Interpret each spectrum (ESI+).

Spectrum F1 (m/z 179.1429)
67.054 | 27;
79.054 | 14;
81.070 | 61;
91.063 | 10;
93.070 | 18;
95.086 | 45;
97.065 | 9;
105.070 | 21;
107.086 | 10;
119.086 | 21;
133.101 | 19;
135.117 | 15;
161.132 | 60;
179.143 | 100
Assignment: Ion formula C12H19O+; adduct and structure open. May be an in-source fragment. tR 7.2 min.
Peak formulas, by exact mass: 67.054: C5H7+; 79.054: C6H7+; 81.070: C6H9+ (loss of C6H10O); 93.070: C7H9+ (loss of C5H10O); 95.086: C7H11+ (loss of C5H8O); 97.065: C6H9O+ (loss of C6H10); 105.070: C8H9+ (loss of C4H10O); 107.086: C8H11+ (loss of C4H8O); 119.086: C9H11+ (loss of C3H8O); 133.101: C10H13+ (loss of C2H6O); 135.117: C10H15+ (loss of C2H4O); 161.132: C12H17+ (loss of H2O); 179.143: C12H19O+ precursor

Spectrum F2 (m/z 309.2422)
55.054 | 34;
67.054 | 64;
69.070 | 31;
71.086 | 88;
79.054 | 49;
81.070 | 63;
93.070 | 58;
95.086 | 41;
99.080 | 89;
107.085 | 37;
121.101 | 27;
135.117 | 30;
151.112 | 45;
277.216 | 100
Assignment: Ion formula C19H33O3+; adduct and structure open. tR 7.2 min.
Peak formulas, by exact mass: 55.054: C4H7+; 67.054: C5H7+; 69.070: C5H9+; 71.086: C5H11+; 79.054: C6H7+; 81.070: C6H9+; 93.070: C7H9+; 95.086: C7H11+; 99.080: C6H11O+; 107.085: C8H11+; 121.101: C9H13+; 135.117: C10H15+; 151.112: C10H15O+; 277.216: C18H29O2+ (loss of CH4O)

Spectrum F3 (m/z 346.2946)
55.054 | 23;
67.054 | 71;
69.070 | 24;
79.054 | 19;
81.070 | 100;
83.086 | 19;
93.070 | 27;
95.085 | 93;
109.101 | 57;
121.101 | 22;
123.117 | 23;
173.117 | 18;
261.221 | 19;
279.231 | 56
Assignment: C19H40NO4+; most likely C19H36O4 as [M+NH4]+. No structure assigned. tR 7.2 min.
Peak formulas, by exact mass: 55.054: C4H7+; 67.054: C5H7+; 69.070: C5H9+; 79.054: C6H7+; 81.070: C6H9+; 83.086: C6H11+; 93.070: C7H9+; 95.085: C7H11+; 109.101: C8H13+; 121.101: C9H13+; 123.117: C9H15+; 173.117: C9H17O3+; 261.221: C18H29O+ (loss of CH11NO3); 279.231: C18H31O2+ (loss of CH9NO2)

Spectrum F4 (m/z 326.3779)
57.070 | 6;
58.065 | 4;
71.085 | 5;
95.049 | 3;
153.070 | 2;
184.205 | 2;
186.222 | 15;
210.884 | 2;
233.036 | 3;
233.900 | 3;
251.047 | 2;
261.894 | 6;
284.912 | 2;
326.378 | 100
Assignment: Ion formula C22H48N+; adduct and structure open. Class: Organonitrogen compounds. tR 7.2 min.
Peak formulas, by exact mass: 57.070: C4H9+; 58.065: C3H8N+; 71.085: C5H11+; 184.205: C12H26N+; 186.222: C12H28N+; 326.378: C22H48N+ precursor

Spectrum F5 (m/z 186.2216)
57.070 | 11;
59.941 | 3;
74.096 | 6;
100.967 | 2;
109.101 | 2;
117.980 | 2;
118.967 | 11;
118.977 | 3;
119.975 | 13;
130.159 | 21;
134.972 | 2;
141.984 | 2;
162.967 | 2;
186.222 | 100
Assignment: Ion formula C12H28N+; adduct and structure open. tR 7.2 min.
Peak formulas, by exact mass: 57.070: C4H9+; 74.096: C4H12N+; 130.159: C8H20N+ (loss of C4H8); 186.222: C12H28N+ precursor

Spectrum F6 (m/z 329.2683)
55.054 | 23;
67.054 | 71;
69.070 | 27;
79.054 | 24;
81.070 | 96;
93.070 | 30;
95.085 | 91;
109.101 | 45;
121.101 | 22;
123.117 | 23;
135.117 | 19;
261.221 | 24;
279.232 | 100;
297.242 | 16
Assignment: Ion formula C19H37O4+; adduct and structure open. tR 7.2 min.
Peak formulas, by exact mass: 55.054: C4H7+; 67.054: C5H7+; 69.070: C5H9+; 79.054: C6H7+; 81.070: C6H9+; 93.070: C7H9+; 95.085: C7H11+; 109.101: C8H13+; 121.101: C9H13+; 123.117: C9H15+; 135.117: C10H15+; 261.221: C18H29O+ (loss of CH8O3); 279.232: C18H31O2+ (loss of CH6O2); 297.242: C18H33O3+ (loss of CH4O)

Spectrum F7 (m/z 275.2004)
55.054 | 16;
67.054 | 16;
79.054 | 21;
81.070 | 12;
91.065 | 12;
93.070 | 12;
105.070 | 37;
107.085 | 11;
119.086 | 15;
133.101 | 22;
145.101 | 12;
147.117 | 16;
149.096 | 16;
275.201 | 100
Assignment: Ion formula C18H27O2+; adduct and structure open. tR 7.2 min.
Peak formulas, by exact mass: 55.054: C4H7+; 67.054: C5H7+; 79.054: C6H7+; 81.070: C6H9+; 93.070: C7H9+; 105.070: C8H9+; 107.085: C8H11+; 119.086: C9H11+; 133.101: C10H13+; 145.101: C11H13+; 147.117: C11H15+; 149.096: C10H13O+; 275.201: C18H27O2+ precursor

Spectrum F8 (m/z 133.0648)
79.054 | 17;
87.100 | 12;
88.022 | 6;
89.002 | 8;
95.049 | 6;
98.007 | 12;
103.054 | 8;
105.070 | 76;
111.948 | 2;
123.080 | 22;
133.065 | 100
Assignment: Ion formula C9H9O+; adduct and structure open. tR 7.2 min.
Peak formulas, by exact mass: 79.054: C6H7+ (loss of C3H2O); 95.049: C6H7O+ (loss of C3H2); 103.054: C8H7+ (loss of CH2O); 105.070: C8H9+ (loss of CO); 133.065: C9H9O+ precursor

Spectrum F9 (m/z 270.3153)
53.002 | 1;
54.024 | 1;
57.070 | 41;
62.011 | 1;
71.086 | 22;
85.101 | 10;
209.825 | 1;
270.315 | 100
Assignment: Ion formula C18H40N+; adduct and structure open. tR 7.3 min.
Peak formulas, by exact mass: 57.070: C4H9+; 71.086: C5H11+; 85.101: C6H13+; 270.315: C18H40N+ precursor

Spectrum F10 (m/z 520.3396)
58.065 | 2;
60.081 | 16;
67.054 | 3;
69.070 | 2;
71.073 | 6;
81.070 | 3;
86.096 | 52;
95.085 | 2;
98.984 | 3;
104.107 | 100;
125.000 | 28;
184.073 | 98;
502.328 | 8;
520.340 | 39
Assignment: LPC 18:2, C26H50NO7P, [M+H]+; lysophosphatidylcholine by its class-specific fragments. tR 7.3 min.
Peak formulas, by exact mass: 60.081: C3H10N+; 86.096: C5H12N+; 104.107: C5H14NO+; 125.000: C2H6O4P+; 184.073: C5H15NO4P+; 502.328: C26H49NO6P+ (loss of H2O); 520.340: C26H51NO7P+ precursor

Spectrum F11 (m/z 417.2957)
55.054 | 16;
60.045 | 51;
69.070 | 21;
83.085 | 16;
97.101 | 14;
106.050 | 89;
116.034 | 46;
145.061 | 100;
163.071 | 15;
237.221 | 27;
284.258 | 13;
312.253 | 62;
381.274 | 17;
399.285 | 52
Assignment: C21H41N2O6+; most likely C21H40N2O6 as [M+H]+. No structure assigned. Class: Carboxylic acids and derivatives. tR 7.3 min.
Peak formulas, by exact mass: 55.054: C4H7+; 60.045: C2H6NO+; 69.070: C5H9+; 83.085: C6H11+; 97.101: C7H13+; 106.050: C3H8NO3+; 116.034: C4H6NO3+; 145.061: C5H9N2O3+; 163.071: C5H11N2O4+; 237.221: C16H29O+; 284.258: C17H34NO2+; 312.253: C18H34NO3+; 381.274: C21H37N2O4+ (loss of 2 H2O); 399.285: C21H39N2O5+ (loss of H2O)
Structure candidates for C21H40N2O6 [M+H]+, most likely first: CCCCCCCCCCCCCC(O)CC(=O)NCC(=O)NC(CO)C(=O)O (in silico): 0.15; CC(C)CCCCCCCCCCC(O)CC(=O)NCC(=O)NC(CO)C(=O)O (in silico): 0.06; none of these: 0.79

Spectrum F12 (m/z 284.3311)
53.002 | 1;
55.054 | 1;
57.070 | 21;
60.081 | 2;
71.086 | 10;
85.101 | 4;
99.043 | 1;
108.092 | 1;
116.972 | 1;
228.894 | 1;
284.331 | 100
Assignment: Ion formula C19H42N+; adduct and structure open. tR 7.3 min.
Peak formulas, by exact mass: 57.070: C4H9+; 60.081: C3H10N+; 71.086: C5H11+; 85.101: C6H13+; 284.331: C19H42N+ precursor

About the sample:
Sample origin: Mus musculus
Instrument: Q Exactive
Genotype: heterozygous Baat knockout
Material: feces
Extract: 70% methanol
Dataset: BAAT knockout mouse metabolome
